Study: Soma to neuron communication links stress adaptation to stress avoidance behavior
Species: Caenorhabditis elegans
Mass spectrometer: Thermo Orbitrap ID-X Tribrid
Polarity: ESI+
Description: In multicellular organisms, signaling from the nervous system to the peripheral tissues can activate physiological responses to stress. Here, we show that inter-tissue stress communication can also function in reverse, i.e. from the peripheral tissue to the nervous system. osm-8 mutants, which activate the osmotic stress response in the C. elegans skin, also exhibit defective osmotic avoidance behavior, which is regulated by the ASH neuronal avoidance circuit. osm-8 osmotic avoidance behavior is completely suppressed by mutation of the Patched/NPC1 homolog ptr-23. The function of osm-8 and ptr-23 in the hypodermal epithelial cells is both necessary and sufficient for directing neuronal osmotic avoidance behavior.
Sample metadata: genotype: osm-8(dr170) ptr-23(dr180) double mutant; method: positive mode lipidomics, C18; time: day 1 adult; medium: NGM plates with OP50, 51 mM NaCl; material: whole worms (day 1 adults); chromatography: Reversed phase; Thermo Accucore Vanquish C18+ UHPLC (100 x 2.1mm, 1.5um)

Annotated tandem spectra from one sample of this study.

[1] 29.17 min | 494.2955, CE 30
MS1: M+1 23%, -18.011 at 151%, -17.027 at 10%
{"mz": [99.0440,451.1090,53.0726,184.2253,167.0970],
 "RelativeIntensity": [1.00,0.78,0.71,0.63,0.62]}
Not annotated.

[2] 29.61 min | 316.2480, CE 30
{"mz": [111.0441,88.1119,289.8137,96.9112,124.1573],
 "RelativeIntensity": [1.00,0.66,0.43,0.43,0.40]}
Ion formula C17H34NO4+; adduct and structure open. (p = 0.93).
Peaks: m/z 88.1119 C5H14N+; m/z 111.0441 C6H7O2+

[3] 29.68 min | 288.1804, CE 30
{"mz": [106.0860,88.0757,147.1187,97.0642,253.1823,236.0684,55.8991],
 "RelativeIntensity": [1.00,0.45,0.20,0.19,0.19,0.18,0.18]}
Ion formula C14H26NO5+; adduct and structure open. (p = 0.97).
Peaks: m/z 88.0757 C4H10NO+; m/z 97.0642 C6H9O+; m/z 106.0860 C4H12NO2+

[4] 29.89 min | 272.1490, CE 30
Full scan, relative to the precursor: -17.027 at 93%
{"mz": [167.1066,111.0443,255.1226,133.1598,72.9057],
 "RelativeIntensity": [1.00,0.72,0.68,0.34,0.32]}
Ion formula C13H22NO5+; adduct and structure open. (p = 0.92).
Peaks: m/z 111.0443 C6H7O2+; m/z 167.1066 C10H15O2+; m/z 255.1226 C13H19O5+

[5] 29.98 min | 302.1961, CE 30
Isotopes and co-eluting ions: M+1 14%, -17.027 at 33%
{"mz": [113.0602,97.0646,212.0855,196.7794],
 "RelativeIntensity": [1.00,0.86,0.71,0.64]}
Ion formula C15H28NO5+; adduct and structure open. (p = 0.97).
Peaks: m/z 97.0646 C6H9O+; m/z 113.0602 C6H9O2+
